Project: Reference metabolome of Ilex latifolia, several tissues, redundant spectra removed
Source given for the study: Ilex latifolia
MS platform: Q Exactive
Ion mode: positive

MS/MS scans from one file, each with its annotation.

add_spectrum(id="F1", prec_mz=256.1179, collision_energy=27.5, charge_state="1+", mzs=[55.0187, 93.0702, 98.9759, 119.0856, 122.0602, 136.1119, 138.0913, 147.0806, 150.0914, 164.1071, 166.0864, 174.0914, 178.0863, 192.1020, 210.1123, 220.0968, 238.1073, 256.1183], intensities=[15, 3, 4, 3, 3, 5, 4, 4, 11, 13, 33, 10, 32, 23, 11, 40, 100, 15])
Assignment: C12H18NO5+; most likely C12H17NO5 as [M+H]+. No structure assigned. Estimated probability 0.91.
Fragment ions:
  256.1183 = C12H18NO5+ precursor
  238.1073 = C12H16NO4+ loss of H2O
  220.0968 = C12H14NO3+ loss of 2 H2O
  210.1123 = C11H16NO3+ loss of CH2O2
  192.1020 = C11H14NO2+ loss of CH2O2 + H2O
  178.0863 = C10H12NO2+ loss of C2H6O3
  174.0914 = C11H12NO+ loss of CH6O4
  166.0864 = C9H12NO2+ loss of C3H6O3
  164.1071 = C10H14NO+ loss of C2H4O4
  150.0914 = C9H12NO+
  136.1119 = C9H14N+
  55.0187 = C3H3O+

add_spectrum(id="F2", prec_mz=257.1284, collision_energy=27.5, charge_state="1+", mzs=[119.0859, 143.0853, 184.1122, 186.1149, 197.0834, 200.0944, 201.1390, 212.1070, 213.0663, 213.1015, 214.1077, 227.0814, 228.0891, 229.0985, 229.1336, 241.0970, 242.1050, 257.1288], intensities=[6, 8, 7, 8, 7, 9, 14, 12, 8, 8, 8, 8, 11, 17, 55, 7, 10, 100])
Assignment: The ion is C15H17N2O2+. Estimated probability 1.00.
Fragment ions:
  257.1288 = C15H17N2O2+ precursor
  242.1050 = C14H14N2O2+•
  241.0970 = C14H13N2O2+ loss of CH4
  229.1336 = C14H17N2O+ loss of CO
  229.0985 = C13H13N2O2+ loss of C2H4
  228.0891 = C13H12N2O2+•
  227.0814 = C13H11N2O2+ loss of C2H6
  213.0663 = C12H9N2O2+ loss of C3H8
  212.1070 = C14H14NO+ loss of CH3NO
  201.1390 = C13H17N2+ loss of C2O2
  200.0944 = C12H12N2O+•
  197.0834 = C13H11NO+•
  186.1149 = C12H14N2+•
  184.1122 = C13H14N+ loss of C2H3NO2
  143.0853 = C11H11+
  119.0859 = C9H11+

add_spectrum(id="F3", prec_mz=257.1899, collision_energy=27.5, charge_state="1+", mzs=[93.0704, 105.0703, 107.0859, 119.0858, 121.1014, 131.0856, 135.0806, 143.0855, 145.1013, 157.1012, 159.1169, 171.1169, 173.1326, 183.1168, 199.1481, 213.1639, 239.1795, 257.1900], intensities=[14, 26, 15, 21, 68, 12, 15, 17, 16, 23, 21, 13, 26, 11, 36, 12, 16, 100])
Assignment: The ion is C18H25O+. Likely class: Prenol lipids. Estimated probability 1.00.
Fragment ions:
  257.1900 = C18H25O+ precursor
  239.1795 = C18H23+ loss of H2O
  213.1639 = C16H21+ loss of C2H4O
  199.1481 = C15H19+ loss of C3H6O
  183.1168 = C14H15+ loss of C4H10O
  173.1326 = C13H17+ loss of C5H8O
  171.1169 = C13H15+ loss of C5H10O
  159.1169 = C12H15+ loss of C6H10O
  157.1012 = C12H13+
  145.1013 = C11H13+
  143.0855 = C11H11+
  135.0806 = C9H11O+
  131.0856 = C10H11+
  121.1014 = C9H13+
  119.0858 = C9H11+
  107.0859 = C8H11+
  105.0703 = C8H9+
  93.0704 = C7H9+

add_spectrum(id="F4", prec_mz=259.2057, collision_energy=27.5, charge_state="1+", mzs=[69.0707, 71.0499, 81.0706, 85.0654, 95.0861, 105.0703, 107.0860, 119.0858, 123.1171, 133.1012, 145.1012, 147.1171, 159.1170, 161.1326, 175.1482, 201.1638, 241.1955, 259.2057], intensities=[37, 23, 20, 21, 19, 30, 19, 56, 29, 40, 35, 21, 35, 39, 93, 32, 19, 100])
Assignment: The ion is C18H27O+. Likely class: Prenol lipids. Estimated probability 1.00.
Fragment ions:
  259.2057 = C18H27O+ precursor
  241.1955 = C18H25+ loss of H2O
  201.1638 = C15H21+ loss of C3H6O
  175.1482 = C13H19+ loss of C5H8O
  161.1326 = C12H17+ loss of C6H10O
  159.1170 = C12H15+
  147.1171 = C11H15+
  145.1012 = C11H13+
  133.1012 = C10H13+
  123.1171 = C9H15+
  119.0858 = C9H11+
  107.0860 = C8H11+
  105.0703 = C8H9+
  95.0861 = C7H11+
  85.0654 = C5H9O+
  81.0706 = C6H9+
  71.0499 = C4H7O+
  69.0707 = C5H9+

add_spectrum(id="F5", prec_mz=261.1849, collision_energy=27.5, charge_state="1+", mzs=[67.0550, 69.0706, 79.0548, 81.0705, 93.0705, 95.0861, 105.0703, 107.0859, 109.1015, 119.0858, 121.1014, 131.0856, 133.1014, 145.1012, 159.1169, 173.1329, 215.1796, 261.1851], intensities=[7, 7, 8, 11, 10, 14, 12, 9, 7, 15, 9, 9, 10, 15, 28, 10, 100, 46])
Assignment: The ion is C17H25O2+. Estimated probability 1.00.
Fragment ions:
  261.1851 = C17H25O2+ precursor
  215.1796 = C16H23+ loss of CH2O2
  173.1329 = C13H17+ loss of C4H8O2
  159.1169 = C12H15+
  145.1012 = C11H13+
  133.1014 = C10H13+
  131.0856 = C10H11+
  121.1014 = C9H13+
  119.0858 = C9H11+
  109.1015 = C8H13+
  107.0859 = C8H11+
  105.0703 = C8H9+
  95.0861 = C7H11+
  93.0705 = C7H9+
  81.0705 = C6H9+
  79.0548 = C6H7+
  69.0706 = C5H9+
  67.0550 = C5H7+

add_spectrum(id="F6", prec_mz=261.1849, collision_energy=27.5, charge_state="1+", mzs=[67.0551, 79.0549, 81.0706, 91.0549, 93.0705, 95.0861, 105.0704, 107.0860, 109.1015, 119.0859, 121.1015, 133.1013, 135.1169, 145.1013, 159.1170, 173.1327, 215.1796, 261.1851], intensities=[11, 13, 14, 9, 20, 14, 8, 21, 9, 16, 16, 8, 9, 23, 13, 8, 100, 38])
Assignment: The ion is C17H25O2+. Estimated probability 1.00.
Fragment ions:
  261.1851 = C17H25O2+ precursor
  215.1796 = C16H23+ loss of CH2O2
  173.1327 = C13H17+ loss of C4H8O2
  159.1170 = C12H15+
  145.1013 = C11H13+
  135.1169 = C10H15+
  133.1013 = C10H13+
  121.1015 = C9H13+
  119.0859 = C9H11+
  109.1015 = C8H13+
  107.0860 = C8H11+
  105.0704 = C8H9+
  95.0861 = C7H11+
  93.0705 = C7H9+
  91.0549 = C7H7+
  81.0706 = C6H9+
  79.0549 = C6H7+
  67.0551 = C5H7+

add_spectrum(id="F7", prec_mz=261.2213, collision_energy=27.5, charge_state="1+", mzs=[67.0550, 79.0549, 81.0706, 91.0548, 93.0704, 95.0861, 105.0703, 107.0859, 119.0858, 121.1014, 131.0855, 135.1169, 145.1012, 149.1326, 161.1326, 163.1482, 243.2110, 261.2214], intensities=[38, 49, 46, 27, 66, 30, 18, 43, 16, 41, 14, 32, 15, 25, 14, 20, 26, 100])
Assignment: The ion is C18H29O+. Estimated probability 1.00.
Fragment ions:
  261.2214 = C18H29O+ precursor
  243.2110 = C18H27+ loss of H2O
  163.1482 = C12H19+ loss of C6H10O
  161.1326 = C12H17+
  149.1326 = C11H17+
  145.1012 = C11H13+
  135.1169 = C10H15+
  131.0855 = C10H11+
  121.1014 = C9H13+
  119.0858 = C9H11+
  107.0859 = C8H11+
  105.0703 = C8H9+
  95.0861 = C7H11+
  93.0704 = C7H9+
  91.0548 = C7H7+
  81.0706 = C6H9+
  79.0549 = C6H7+
  67.0550 = C5H7+

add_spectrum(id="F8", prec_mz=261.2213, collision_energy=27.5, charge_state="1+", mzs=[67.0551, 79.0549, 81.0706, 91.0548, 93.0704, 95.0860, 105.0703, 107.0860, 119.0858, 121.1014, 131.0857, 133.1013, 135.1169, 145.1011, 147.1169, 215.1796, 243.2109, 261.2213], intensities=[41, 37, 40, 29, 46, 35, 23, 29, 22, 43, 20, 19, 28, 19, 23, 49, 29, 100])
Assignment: The ion is C18H29O+. Estimated probability 1.00.
Fragment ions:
  261.2213 = C18H29O+ precursor
  243.2109 = C18H27+ loss of H2O
  215.1796 = C16H23+ loss of C2H6O
  147.1169 = C11H15+
  145.1011 = C11H13+
  135.1169 = C10H15+
  133.1013 = C10H13+
  131.0857 = C10H11+
  121.1014 = C9H13+
  119.0858 = C9H11+
  107.0860 = C8H11+
  105.0703 = C8H9+
  95.0860 = C7H11+
  93.0704 = C7H9+
  91.0548 = C7H7+
  81.0706 = C6H9+
  79.0549 = C6H7+
  67.0551 = C5H7+

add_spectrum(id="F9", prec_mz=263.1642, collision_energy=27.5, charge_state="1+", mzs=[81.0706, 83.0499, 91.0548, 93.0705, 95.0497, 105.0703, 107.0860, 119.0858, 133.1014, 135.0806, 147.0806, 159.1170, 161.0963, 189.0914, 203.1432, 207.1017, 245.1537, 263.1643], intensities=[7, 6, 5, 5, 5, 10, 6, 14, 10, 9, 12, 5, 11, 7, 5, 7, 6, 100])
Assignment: The ion is C16H23O3+. Estimated probability 1.00.
Fragment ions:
  263.1643 = C16H23O3+ precursor
  245.1537 = C16H21O2+ loss of H2O
  207.1017 = C12H15O3+ loss of C4H8
  203.1432 = C14H19O+ loss of C2H4O2
  189.0914 = C12H13O2+ loss of C4H10O
  161.0963 = C11H13O+
  159.1170 = C12H15+
  147.0806 = C10H11O+
  135.0806 = C9H11O+
  133.1014 = C10H13+
  119.0858 = C9H11+
  107.0860 = C8H11+
  105.0703 = C8H9+
  95.0497 = C6H7O+
  93.0705 = C7H9+
  91.0548 = C7H7+
  83.0499 = C5H7O+
  81.0706 = C6H9+

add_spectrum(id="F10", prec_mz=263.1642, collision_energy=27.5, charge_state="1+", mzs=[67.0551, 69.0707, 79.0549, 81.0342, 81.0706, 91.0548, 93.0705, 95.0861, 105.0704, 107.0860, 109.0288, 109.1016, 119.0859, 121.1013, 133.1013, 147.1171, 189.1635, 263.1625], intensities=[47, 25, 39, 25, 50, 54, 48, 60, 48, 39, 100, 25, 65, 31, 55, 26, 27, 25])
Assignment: The ion is C16H23O3+. Estimated probability 1.00.
Fragment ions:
  263.1625 = C16H23O3+ precursor
  189.1635 = C14H21+ loss of C2H2O3
  147.1171 = C11H15+
  133.1013 = C10H13+
  121.1013 = C9H13+
  119.0859 = C9H11+
  109.1016 = C8H13+
  109.0288 = C6H5O2+
  107.0860 = C8H11+
  105.0704 = C8H9+
  95.0861 = C7H11+
  93.0705 = C7H9+
  91.0548 = C7H7+
  81.0706 = C6H9+
  81.0342 = C5H5O+
  79.0549 = C6H7+
  69.0707 = C5H9+
  67.0551 = C5H7+

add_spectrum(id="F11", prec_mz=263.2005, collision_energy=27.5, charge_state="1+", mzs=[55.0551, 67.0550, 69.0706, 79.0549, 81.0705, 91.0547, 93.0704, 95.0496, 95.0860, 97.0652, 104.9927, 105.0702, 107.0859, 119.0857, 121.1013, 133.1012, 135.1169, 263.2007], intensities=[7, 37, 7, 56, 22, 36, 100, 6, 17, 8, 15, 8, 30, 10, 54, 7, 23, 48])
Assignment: The ion is C17H27O2+. Estimated probability 1.00.
Fragment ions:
  263.2007 = C17H27O2+ precursor
  135.1169 = C10H15+
  133.1012 = C10H13+
  121.1013 = C9H13+
  119.0857 = C9H11+
  107.0859 = C8H11+
  105.0702 = C8H9+
  97.0652 = C6H9O+
  95.0860 = C7H11+
  95.0496 = C6H7O+
  93.0704 = C7H9+
  91.0547 = C7H7+
  81.0705 = C6H9+
  79.0549 = C6H7+
  69.0706 = C5H9+
  67.0550 = C5H7+
  55.0551 = C4H7+

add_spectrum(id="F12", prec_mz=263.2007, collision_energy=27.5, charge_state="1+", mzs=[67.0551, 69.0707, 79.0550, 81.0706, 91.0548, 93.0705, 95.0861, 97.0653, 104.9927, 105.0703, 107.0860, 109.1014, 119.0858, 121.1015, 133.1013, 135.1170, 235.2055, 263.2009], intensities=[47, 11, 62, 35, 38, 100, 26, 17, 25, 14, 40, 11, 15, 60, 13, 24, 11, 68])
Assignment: The ion is C17H27O2+. Estimated probability 1.00.
Fragment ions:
  263.2009 = C17H27O2+ precursor
  235.2055 = C16H27O+ loss of CO
  135.1170 = C10H15+
  133.1013 = C10H13+
  121.1015 = C9H13+
  119.0858 = C9H11+
  109.1014 = C8H13+
  107.0860 = C8H11+
  105.0703 = C8H9+
  97.0653 = C6H9O+
  95.0861 = C7H11+
  93.0705 = C7H9+
  91.0548 = C7H7+
  81.0706 = C6H9+
  79.0550 = C6H7+
  69.0707 = C5H9+
  67.0551 = C5H7+

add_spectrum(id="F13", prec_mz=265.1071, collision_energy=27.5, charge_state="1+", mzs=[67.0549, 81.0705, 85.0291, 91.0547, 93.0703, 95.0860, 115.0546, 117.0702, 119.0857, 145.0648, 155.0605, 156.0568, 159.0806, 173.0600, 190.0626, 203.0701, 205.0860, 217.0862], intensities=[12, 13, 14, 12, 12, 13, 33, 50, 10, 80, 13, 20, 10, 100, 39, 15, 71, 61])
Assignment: The ion is C14H17O5+. Estimated probability 1.00.
Fragment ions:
  217.0862 = C13H13O3+ loss of CH4O2
  205.0860 = C12H13O3+ loss of C2H4O2
  203.0701 = C12H11O3+ loss of C2H6O2
  190.0626 = C11H10O3+•
  173.0600 = C11H9O2+ loss of C3H8O3
  159.0806 = C11H11O+
  156.0568 = C11H8O+•
  145.0648 = C10H9O+
  119.0857 = C9H11+
  117.0702 = C9H9+
  115.0546 = C9H7+
  95.0860 = C7H11+
  93.0703 = C7H9+
  91.0547 = C7H7+
  85.0291 = C4H5O2+
  81.0705 = C6H9+
  67.0549 = C5H7+

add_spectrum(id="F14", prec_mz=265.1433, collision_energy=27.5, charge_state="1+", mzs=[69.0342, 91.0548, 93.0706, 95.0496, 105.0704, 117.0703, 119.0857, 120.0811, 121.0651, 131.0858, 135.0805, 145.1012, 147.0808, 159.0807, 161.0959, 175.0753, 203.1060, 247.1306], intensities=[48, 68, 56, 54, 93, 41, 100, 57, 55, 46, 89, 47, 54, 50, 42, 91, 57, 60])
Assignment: C15H21O4+ fits the precursor and fragments; [M+H]+ of C15H20O4. Structure not assigned.
Fragment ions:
  175.0753 = C11H11O2+ loss of C4H10O2
  161.0959 = C11H13O+
  159.0807 = C11H11O+
  147.0808 = C10H11O+
  145.1012 = C11H13+
  135.0805 = C9H11O+
  131.0858 = C10H11+
  121.0651 = C8H9O+
  119.0857 = C9H11+
  117.0703 = C9H9+
  105.0704 = C8H9+
  95.0496 = C6H7O+
  93.0706 = C7H9+
  91.0548 = C7H7+
  69.0342 = C4H5O+

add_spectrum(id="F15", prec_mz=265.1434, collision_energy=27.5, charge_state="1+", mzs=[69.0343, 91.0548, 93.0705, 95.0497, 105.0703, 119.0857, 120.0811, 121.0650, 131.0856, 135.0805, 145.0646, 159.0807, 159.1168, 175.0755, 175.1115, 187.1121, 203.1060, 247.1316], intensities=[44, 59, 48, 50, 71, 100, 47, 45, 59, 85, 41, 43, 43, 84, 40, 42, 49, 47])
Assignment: Formula C15H20O4 ([M+H]+), rings plus double bonds: 6. No structure assigned.
Fragment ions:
  187.1121 = C13H15O+ loss of C2H6O3
  175.1115 = C12H15O+ loss of C3H6O3
  175.0755 = C11H11O2+ loss of C4H10O2
  159.1168 = C12H15+
  159.0807 = C11H11O+
  145.0646 = C10H9O+
  135.0805 = C9H11O+
  131.0856 = C10H11+
  121.0650 = C8H9O+
  119.0857 = C9H11+
  105.0703 = C8H9+
  95.0497 = C6H7O+
  93.0705 = C7H9+
  91.0548 = C7H7+
  69.0343 = C4H5O+

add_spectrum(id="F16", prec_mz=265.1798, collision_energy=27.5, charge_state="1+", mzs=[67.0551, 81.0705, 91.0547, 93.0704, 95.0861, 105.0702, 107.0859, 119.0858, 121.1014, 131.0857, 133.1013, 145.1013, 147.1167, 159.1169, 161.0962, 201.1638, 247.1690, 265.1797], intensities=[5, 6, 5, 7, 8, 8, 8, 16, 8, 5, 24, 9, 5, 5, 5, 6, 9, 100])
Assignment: The ion is C16H25O3+. Estimated probability 1.00.
Fragment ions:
  265.1797 = C16H25O3+ precursor
  247.1690 = C16H23O2+ loss of H2O
  201.1638 = C15H21+ loss of CH2O2 + H2O
  161.0962 = C11H13O+
  159.1169 = C12H15+
  147.1167 = C11H15+
  145.1013 = C11H13+
  133.1013 = C10H13+
  131.0857 = C10H11+
  121.1014 = C9H13+
  119.0858 = C9H11+
  107.0859 = C8H11+
  105.0702 = C8H9+
  95.0861 = C7H11+
  93.0704 = C7H9+
  91.0547 = C7H7+
  81.0705 = C6H9+
  67.0551 = C5H7+

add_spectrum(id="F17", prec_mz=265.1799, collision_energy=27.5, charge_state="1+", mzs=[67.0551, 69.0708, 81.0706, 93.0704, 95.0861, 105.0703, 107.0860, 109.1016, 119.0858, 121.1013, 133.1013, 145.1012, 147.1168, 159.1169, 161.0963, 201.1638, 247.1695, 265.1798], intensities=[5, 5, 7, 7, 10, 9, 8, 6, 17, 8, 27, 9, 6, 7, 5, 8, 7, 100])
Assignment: The ion is C16H25O3+. Estimated probability 1.00.
Fragment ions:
  265.1798 = C16H25O3+ precursor
  247.1695 = C16H23O2+ loss of H2O
  201.1638 = C15H21+ loss of CH2O2 + H2O
  161.0963 = C11H13O+
  159.1169 = C12H15+
  147.1168 = C11H15+
  145.1012 = C11H13+
  133.1013 = C10H13+
  121.1013 = C9H13+
  119.0858 = C9H11+
  109.1016 = C8H13+
  107.0860 = C8H11+
  105.0703 = C8H9+
  95.0861 = C7H11+
  93.0704 = C7H9+
  81.0706 = C6H9+
  69.0708 = C5H9+
  67.0551 = C5H7+

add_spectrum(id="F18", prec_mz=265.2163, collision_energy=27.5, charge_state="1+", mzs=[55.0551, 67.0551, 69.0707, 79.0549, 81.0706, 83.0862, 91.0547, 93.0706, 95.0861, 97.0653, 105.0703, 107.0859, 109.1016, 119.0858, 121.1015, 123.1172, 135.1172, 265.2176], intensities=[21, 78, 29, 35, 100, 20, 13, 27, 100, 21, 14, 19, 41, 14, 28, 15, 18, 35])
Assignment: The ion is C17H29O2+. Likely class: Fatty Acyls. Estimated probability 1.00.
Fragment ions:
  265.2176 = C17H29O2+ precursor
  135.1172 = C10H15+
  123.1172 = C9H15+
  121.1015 = C9H13+
  119.0858 = C9H11+
  109.1016 = C8H13+
  107.0859 = C8H11+
  105.0703 = C8H9+
  97.0653 = C6H9O+
  95.0861 = C7H11+
  93.0706 = C7H9+
  91.0547 = C7H7+
  83.0862 = C6H11+
  81.0706 = C6H9+
  79.0549 = C6H7+
  69.0707 = C5H9+
  67.0551 = C5H7+
  55.0551 = C4H7+

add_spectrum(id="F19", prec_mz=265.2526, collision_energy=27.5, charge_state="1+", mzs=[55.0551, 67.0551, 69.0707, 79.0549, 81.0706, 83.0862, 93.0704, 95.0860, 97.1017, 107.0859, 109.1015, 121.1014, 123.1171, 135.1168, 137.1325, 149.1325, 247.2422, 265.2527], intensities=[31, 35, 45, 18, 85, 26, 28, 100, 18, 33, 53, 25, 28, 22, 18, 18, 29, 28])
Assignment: C18H33O+; most likely C18H34O2 as [M+H-H2O]+. No structure assigned. Likely class: Fatty Acyls. Estimated probability 0.91.
Fragment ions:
  265.2527 = C18H33O+ precursor
  247.2422 = C18H31+ loss of H2O
  149.1325 = C11H17+
  137.1325 = C10H17+
  135.1168 = C10H15+
  123.1171 = C9H15+
  121.1014 = C9H13+
  109.1015 = C8H13+
  107.0859 = C8H11+
  97.1017 = C7H13+
  95.0860 = C7H11+
  93.0704 = C7H9+
  83.0862 = C6H11+
  81.0706 = C6H9+
  79.0549 = C6H7+
  69.0707 = C5H9+
  67.0551 = C5H7+
  55.0551 = C4H7+

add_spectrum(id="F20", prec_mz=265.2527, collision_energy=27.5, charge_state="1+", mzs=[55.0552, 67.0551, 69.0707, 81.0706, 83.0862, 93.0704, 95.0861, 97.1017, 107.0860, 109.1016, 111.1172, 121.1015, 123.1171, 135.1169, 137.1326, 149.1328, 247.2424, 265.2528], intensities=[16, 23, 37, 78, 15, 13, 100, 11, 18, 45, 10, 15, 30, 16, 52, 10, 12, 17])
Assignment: The ion is C18H33O+. Estimated probability 1.00.
Fragment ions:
  265.2528 = C18H33O+ precursor
  247.2424 = C18H31+ loss of H2O
  149.1328 = C11H17+
  137.1326 = C10H17+
  135.1169 = C10H15+
  123.1171 = C9H15+
  121.1015 = C9H13+
  111.1172 = C8H15+
  109.1016 = C8H13+
  107.0860 = C8H11+
  97.1017 = C7H13+
  95.0861 = C7H11+
  93.0704 = C7H9+
  83.0862 = C6H11+
  81.0706 = C6H9+
  69.0707 = C5H9+
  67.0551 = C5H7+
  55.0552 = C4H7+
